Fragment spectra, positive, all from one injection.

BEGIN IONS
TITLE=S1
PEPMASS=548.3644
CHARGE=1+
81.070 14 C6H9+
87.044 20 C4H7O2+
89.060 100 C4H9O2+
99.081 32 C6H11O+
131.071 4 C6H11O3+
133.086 66 C6H13O3+
143.107 20 C8H15O2+
177.112 17 C8H17O4+
187.133 9 C10H19O3+
531.338 24 C24H51O12+ loss of NH3
END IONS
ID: Ion C24H54NO12+, likely [M+NH4]+ of C24H50O12; structure open. Class: Organooxygen compounds. Observed at 5.2 min.

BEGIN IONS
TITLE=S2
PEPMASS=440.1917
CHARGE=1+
101.060 21 C5H9O2+
111.044 44 C6H7O2+
129.055 81
147.065 100 C6H11O4+
341.138 25 C20H21O5+ loss of CH9NO4
359.149 29 C20H23O6+ loss of CH7NO3
377.160 24 C20H25O7+ loss of CH5NO2
387.143 35 C21H23O7+ loss of 2 H2O + NH3
405.154 47 C21H25O8+ loss of H2O + NH3
423.166 31 C21H27O9+ loss of NH3
END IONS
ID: Ion C21H30NO9+, likely [M+NH4]+ of C21H26O9; structure open. Observed at 5.2 min.

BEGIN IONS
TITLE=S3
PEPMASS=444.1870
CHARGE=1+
317.138 34 C18H21O5+
345.133 50 C19H21O6+ loss of CH9NO4
349.128 34 C18H21O7+ loss of C2H9NO3
363.144 69 C19H23O7+ loss of CH7NO3
373.165 36
381.155 40 C19H25O8+ loss of CH5NO2
391.139 71 C20H23O8+ loss of 2 H2O + NH3
391.177 43
409.149 100 C20H25O9+ loss of H2O + NH3
427.158 34
END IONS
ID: Ion C20H30NO10+, likely [M+NH4]+ of C20H26O10; structure open. Observed at 5.2 min.

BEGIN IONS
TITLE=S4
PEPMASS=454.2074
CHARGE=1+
109.065 14 C7H9O+
123.081 20 C8H11O+
149.096 31 C10H13O+
273.185 29 C18H25O2+
291.196 100 C18H27O3+
355.155 13 C21H23O5+ loss of CH9NO4
365.233 69
373.165 17 C21H25O6+ loss of CH7NO3
401.160 19 C22H25O7+ loss of 2 H2O + NH3
419.171 26 C22H27O8+ loss of H2O + NH3
END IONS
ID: Ion C22H32NO9+, likely [M+NH4]+ of C22H28O9; structure open. Observed at 5.2 min.

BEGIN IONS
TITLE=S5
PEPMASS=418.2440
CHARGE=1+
83.049 5 C5H7O+
101.060 21 C5H9O2+
111.044 46 C6H7O2+
129.055 53
147.065 28 C6H11O4+
183.102 26 C10H15O3+
201.112 100 C10H17O4+
255.159 6 C14H23O4+
329.161 10 C16H25O7+ loss of C4H11NO
401.218 25 C20H33O8+ loss of NH3
END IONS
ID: Composition C20H36NO8+; not identified further. Observed at 5.2 min.

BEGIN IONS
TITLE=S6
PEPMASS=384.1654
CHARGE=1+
285.149 39
303.123 60 C17H19O5+ loss of CH7NO3
303.159 51
321.134 55 C17H21O6+ loss of CH5NO2
331.118 46 C18H19O6+ loss of 2 H2O + NH3
331.155 64
349.128 100 C18H21O7+ loss of H2O + NH3
349.166 82
367.139 75 C18H23O8+ loss of NH3
367.177 41
END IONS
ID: Ion C18H26NO8+, likely [M+NH4]+ of C18H22O8; structure open. Observed at 5.2 min.

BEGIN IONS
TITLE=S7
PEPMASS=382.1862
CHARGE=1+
111.044 40 C6H7O2+
129.055 32
143.070 86 C7H11O3+
147.065 23 C6H11O4+
161.081 100 C7H13O4+
301.145 32 C18H21O4+ loss of CH7NO3
319.155 24 C18H23O5+ loss of CH5NO2
329.140 35 C19H21O5+ loss of 2 H2O + NH3
347.150 58 C19H23O6+ loss of H2O + NH3
365.162 52
END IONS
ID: Composition C19H28NO7+; not identified further. Observed at 5.2 min.

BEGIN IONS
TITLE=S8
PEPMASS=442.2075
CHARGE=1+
99.044 94 C5H7O2+
343.154 64 C20H23O5+ loss of CH9NO4
361.128 53 C19H21O7+ loss of C2H11NO2
361.166 73 C20H25O6+ loss of CH7NO3
371.149 47 C21H23O6+ loss of H9NO3
379.139 40 C19H23O8+ loss of C2H9NO
389.121 40
389.160 91 C21H25O7+ loss of 2 H2O + NH3
407.133 71
407.171 100 C21H27O8+ loss of H2O + NH3
END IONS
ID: Ion C21H32NO9+, likely [M+NH4]+ of C21H28O9; structure open. Observed at 5.3 min.

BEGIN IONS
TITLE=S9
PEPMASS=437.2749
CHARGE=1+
81.070 10 C6H9+
95.049 11 C6H7O+
109.065 46 C7H9O+
123.081 17 C8H11O+
149.096 15 C10H13O+
219.138 9 C14H19O2+
273.185 28 C18H25O2+
291.196 100 C18H27O3+
365.233 23 C21H33O5+ loss of H8O4
401.253 15 C21H37O7+ loss of 2 H2O
END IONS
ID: Ion C21H41O9+, likely [M+H]+ of C21H40O9; structure open. Observed at 5.3 min.

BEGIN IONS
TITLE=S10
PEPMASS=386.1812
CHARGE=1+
259.133 28 C16H19O3+
287.128 39 C17H19O4+ loss of CH9NO4
291.123 23 C16H19O5+ loss of C2H9NO3
305.139 67 C17H21O5+ loss of CH7NO3
323.149 43 C17H23O6+ loss of CH5NO2
333.133 57 C18H21O6+ loss of 2 H2O + NH3
333.170 31
351.144 100 C18H23O7+ loss of H2O + NH3
351.181 27
369.155 49 C18H25O8+ loss of NH3
END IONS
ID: Ion C18H28NO8+, likely [M+NH4]+ of C18H24O8; structure open. Observed at 5.3 min.

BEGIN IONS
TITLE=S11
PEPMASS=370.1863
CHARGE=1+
243.138 25 C16H19O2+
271.133 33 C17H19O3+ loss of CH9NO4
289.144 56 C17H21O4+ loss of CH7NO3
307.118 22 C16H19O6+ loss of C2H9NO
307.154 36 C17H23O5+ loss of CH5NO2
317.139 60 C18H21O5+ loss of 2 H2O + NH3
335.112 36
335.149 100 C18H23O6+ loss of H2O + NH3
353.122 26
353.160 59 C18H25O7+ loss of NH3
END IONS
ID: Ion C18H28NO7+, likely [M+NH4]+ of C18H24O7; structure open. Observed at 5.3 min.

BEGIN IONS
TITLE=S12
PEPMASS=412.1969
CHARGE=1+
155.070 85 C8H11O3+
173.081 91 C8H13O4+
245.138 69 C12H21O5+
305.160 56 C14H25O7+
313.144 43 C19H21O4+ loss of CH9NO4
331.155 60 C19H23O5+ loss of CH7NO3
359.149 68 C20H23O6+ loss of 2 H2O + NH3
377.122 37
377.160 100 C20H25O7+ loss of H2O + NH3
395.171 55 C20H27O8+ loss of NH3
END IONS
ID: Ion C20H30NO8+, likely [M+NH4]+ of C20H26O8; structure open. Observed at 5.3 min.

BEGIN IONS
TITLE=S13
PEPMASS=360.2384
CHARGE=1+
147.081 34 C10H11O+
165.091 35 C10H13O2+
205.122 60
207.138 50
233.117 76
249.149 74 C15H21O3+
251.128 87
271.169 37 C18H23O2+ loss of H11NO4
289.180 39 C18H25O3+ loss of H9NO3
307.190 100 C18H27O4+ loss of 2 H2O + NH3
END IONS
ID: Ion C18H34NO6+, likely [M+NH4]+ of C18H30O6; structure open. Observed at 5.3 min.

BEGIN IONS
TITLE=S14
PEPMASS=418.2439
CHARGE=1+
83.049 6 C5H7O+
101.060 21 C5H9O2+
111.044 48 C6H7O2+
129.055 55
147.065 29 C6H11O4+
183.102 27 C10H15O3+
201.112 100 C10H17O4+
255.160 5 C14H23O4+
329.161 10 C16H25O7+ loss of C4H11NO
401.218 25 C20H33O8+ loss of NH3
END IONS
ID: Composition C20H36NO8+; not identified further. Observed at 5.3 min.

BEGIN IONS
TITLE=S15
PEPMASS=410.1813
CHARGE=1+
283.133 27 C18H19O3+
301.144 31 C18H21O4+
311.128 29 C19H19O4+ loss of CH9NO4
329.139 60 C19H21O5+ loss of CH7NO3
347.150 63 C19H23O6+ loss of CH5NO2
357.133 44 C20H21O6+ loss of 2 H2O + NH3
357.171 33
375.144 100 C20H23O7+ loss of H2O + NH3
375.182 39
393.155 96 C20H25O8+ loss of NH3
END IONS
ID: Composition C20H28NO8+; not identified further. Observed at 5.3 min.

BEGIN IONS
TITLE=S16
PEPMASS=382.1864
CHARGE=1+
111.044 32 C6H7O2+
115.075 16 C6H11O2+
129.055 10
143.070 80 C7H11O3+
161.081 100 C7H13O4+
301.144 9 C18H21O4+ loss of CH7NO3
319.155 7 C18H23O5+ loss of CH5NO2
329.139 9 C19H21O5+ loss of 2 H2O + NH3
347.150 15 C19H23O6+ loss of H2O + NH3
365.160 13 C19H25O7+ loss of NH3
END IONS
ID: Composition C19H28NO7+; not identified further. Observed at 5.4 min.

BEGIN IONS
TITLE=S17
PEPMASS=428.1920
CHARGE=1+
301.144 28 C18H21O4+
329.139 43 C19H21O5+ loss of CH9NO4
333.134 26 C18H21O6+ loss of C2H9NO3
347.149 63 C19H23O6+ loss of CH7NO3
357.133 29 C20H21O6+ loss of H9NO3
365.160 47 C19H25O7+ loss of CH5NO2
375.144 67 C20H23O7+ loss of 2 H2O + NH3
375.182 29
393.155 100 C20H25O8+ loss of H2O + NH3
411.167 45
END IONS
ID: Ion C20H30NO9+, likely [M+NH4]+ of C20H26O9; structure open. Observed at 5.4 min.

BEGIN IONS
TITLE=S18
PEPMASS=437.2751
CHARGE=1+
89.060 27 C4H9O2+
95.049 18 C6H7O+
109.065 28 C7H9O+
123.081 40 C8H11O+
149.097 20 C10H13O+
273.185 25 C18H25O2+
291.196 100 C18H27O3+
365.233 20 C21H33O5+ loss of H8O4
419.172 21
420.172 17
END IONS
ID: Ion C21H41O9+, likely [M+H]+ of C21H40O9; structure open. Observed at 5.4 min.

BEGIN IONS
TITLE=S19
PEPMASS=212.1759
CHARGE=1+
152.144 43 C10H18N+ loss of CH4N2O
170.154 100 C10H20NO+ loss of CH2N2
212.176 78 precursor
END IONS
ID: Ion C11H22N3O+, likely [M+H]+ of C11H21N3O; structure open. Observed at 5.4 min.

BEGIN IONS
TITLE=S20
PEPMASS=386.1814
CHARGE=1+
259.134 30 C16H19O3+
277.144 22 C16H21O4+
287.129 38 C17H19O4+ loss of CH9NO4
305.139 54 C17H21O5+ loss of CH7NO3
323.150 41 C17H23O6+ loss of CH5NO2
333.134 56 C18H21O6+ loss of 2 H2O + NH3
333.171 33
351.145 100 C18H23O7+ loss of H2O + NH3
351.182 25
369.155 48 C18H25O8+ loss of NH3
END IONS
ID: Ion C18H28NO8+, likely [M+NH4]+ of C18H24O8; structure open. Observed at 5.4 min.

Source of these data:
Source given for the study: environmental samples
Mass spectrometer: Q Exactive
Study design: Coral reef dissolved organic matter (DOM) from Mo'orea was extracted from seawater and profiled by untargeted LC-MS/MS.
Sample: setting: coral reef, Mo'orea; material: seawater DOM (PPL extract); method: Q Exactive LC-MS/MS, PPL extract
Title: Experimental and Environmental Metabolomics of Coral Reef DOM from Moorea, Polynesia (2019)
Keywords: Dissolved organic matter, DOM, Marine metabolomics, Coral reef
